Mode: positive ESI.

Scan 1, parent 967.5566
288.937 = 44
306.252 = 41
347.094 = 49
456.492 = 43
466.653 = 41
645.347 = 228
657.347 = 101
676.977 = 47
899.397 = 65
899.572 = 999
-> Unassigned. Retention time: 6.3 min.

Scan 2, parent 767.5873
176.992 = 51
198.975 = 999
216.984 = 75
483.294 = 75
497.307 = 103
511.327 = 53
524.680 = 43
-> Not annotated. Retention time: 6.1 min.

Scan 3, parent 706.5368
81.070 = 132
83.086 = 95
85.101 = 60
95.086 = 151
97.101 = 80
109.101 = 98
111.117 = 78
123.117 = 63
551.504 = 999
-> The ion is C38H77NO8P+. Confidence 1.00. Retention time: 6.4 min.
Fragment ions: 551.504 C35H67O4+; 123.117 C9H15+; 111.117 C8H15+; 109.101 C8H13+; 97.101 C7H13+; 95.086 C7H11+; 85.101 C6H13+; 83.086 C6H11+; 81.070 C6H9+

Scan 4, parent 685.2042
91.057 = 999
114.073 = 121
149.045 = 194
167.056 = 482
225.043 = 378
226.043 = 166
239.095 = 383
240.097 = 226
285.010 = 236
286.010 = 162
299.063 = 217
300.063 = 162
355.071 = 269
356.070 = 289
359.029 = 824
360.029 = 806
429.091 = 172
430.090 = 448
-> Unassigned. Retention time: 6.2 min.

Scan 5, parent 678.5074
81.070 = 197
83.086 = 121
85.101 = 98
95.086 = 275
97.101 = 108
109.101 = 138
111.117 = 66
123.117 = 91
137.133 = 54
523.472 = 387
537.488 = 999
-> PE 31:0, C36H72NO8P, [M+H]+; phosphatidylethanolamine by its class-specific fragments. Retention time: 6.1 min.
Fragment ions: 537.488 C34H65O4+; 523.472 C33H63O4+; 137.133 C10H17+; 123.117 C9H15+; 111.117 C8H15+; 109.101 C8H13+; 97.101 C7H13+; 95.086 C7H11+; 85.101 C6H13+; 83.086 C6H11+; 81.070 C6H9+

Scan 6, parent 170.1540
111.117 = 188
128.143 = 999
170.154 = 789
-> Likely formula C10H19NO ([M+H]+, ion C10H20NO+). Confidence 0.92. Retention time: 6.3 min.
Fragment ions: 170.154 precursor; 128.143 C8H18N+; 111.117 C8H15+

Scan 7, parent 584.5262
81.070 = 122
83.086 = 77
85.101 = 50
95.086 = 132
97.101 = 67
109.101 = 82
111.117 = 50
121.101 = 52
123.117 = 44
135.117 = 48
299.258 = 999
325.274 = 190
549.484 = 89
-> Head-group and chain ions give diacylglycerol: DG 15:0_17:1, C35H66O5, [M+NH4]+. Retention time: 6.2 min.
Fragment ions: 325.274 C20H37O3+; 299.258 C18H35O3+; 135.117 C10H15+; 123.117 C9H15+; 121.101 C9H13+; 111.117 C8H15+; 109.101 C8H13+; 97.101 C7H13+; 95.086 C7H11+; 85.101 C6H13+; 83.086 C6H11+; 81.070 C6H9+

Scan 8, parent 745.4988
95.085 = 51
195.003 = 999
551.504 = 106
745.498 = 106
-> Likely formula C38H75O10P ([M+Na]+, ion C38H75NaO10P+). Likely class: Glycerophospholipids. Confidence 0.99. Retention time: 6.1 min.
Fragment ions: 745.498 precursor; 551.504 C35H67O4+; 195.003 C3H9NaO6P+; 95.085 C7H11+

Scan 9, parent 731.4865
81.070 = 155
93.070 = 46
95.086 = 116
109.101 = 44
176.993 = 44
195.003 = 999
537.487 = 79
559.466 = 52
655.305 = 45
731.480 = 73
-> Likely formula C37H73O10P ([M+Na]+, ion C37H73NaO10P+). Likely class: Glycerophospholipids. Confidence 0.95. Retention time: 6.3 min.
Fragment ions: 731.480 precursor; 195.003 C3H9NaO6P+; 176.993 C3H7NaO5P+; 109.101 C8H13+; 95.086 C7H11+; 93.070 C7H9+; 81.070 C6H9+

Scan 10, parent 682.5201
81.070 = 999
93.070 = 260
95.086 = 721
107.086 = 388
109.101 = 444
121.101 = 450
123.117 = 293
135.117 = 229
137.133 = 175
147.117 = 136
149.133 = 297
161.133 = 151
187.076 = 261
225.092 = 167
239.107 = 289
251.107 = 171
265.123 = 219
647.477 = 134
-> Likely formula C46H64O3 ([M+NH4]+, ion C46H68NO3+). Likely class: Prenol lipids. Confidence 0.98. Retention time: 6.0 min.
Fragment ions: 265.123 C18H17O2+; 251.107 C17H15O2+; 239.107 C16H15O2+; 225.092 C15H13O2+; 187.076 C12H11O2+; 161.133 C12H17+; 149.133 C11H17+; 147.117 C11H15+; 137.133 C10H17+; 135.117 C10H15+; 123.117 C9H15+; 121.101 C9H13+; 109.101 C8H13+; 107.086 C8H11+; 95.086 C7H11+; 93.070 C7H9+; 81.070 C6H9+

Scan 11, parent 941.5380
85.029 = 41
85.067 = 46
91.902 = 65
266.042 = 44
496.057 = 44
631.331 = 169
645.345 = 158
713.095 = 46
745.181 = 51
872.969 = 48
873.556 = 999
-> Not annotated. Retention time: 6.3 min.

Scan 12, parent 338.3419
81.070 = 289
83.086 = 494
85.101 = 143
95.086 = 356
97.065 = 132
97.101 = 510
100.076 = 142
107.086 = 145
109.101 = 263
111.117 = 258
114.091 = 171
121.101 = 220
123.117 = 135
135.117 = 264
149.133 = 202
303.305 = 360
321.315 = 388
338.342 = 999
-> Likely formula C22H43NO ([M+H]+, ion C22H44NO+). Likely class: Fatty Acyls. Confidence 0.97. Retention time: 6.2 min.
Fragment ions: 338.342 precursor; 321.315 C22H41O+; 303.305 C22H39+; 149.133 C11H17+; 135.117 C10H15+; 123.117 C9H15+; 121.101 C9H13+; 114.091 C6H12NO+; 111.117 C8H15+; 109.101 C8H13+; 107.086 C8H11+; 100.076 C5H10NO+; 97.101 C7H13+; 97.065 C6H9O+; 95.086 C7H11+; 85.101 C6H13+; 83.086 C6H11+; 81.070 C6H9+

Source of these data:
Species: Bacillus subtilis
Instrument: Q Exactive
Study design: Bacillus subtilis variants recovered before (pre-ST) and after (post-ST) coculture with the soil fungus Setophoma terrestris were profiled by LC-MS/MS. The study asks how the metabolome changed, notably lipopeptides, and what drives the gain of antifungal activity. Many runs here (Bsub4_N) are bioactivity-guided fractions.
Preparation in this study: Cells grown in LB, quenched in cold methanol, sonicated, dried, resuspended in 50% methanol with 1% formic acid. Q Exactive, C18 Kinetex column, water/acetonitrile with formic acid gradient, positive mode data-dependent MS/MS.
Data set: Bacillus-Fungus interaction IV
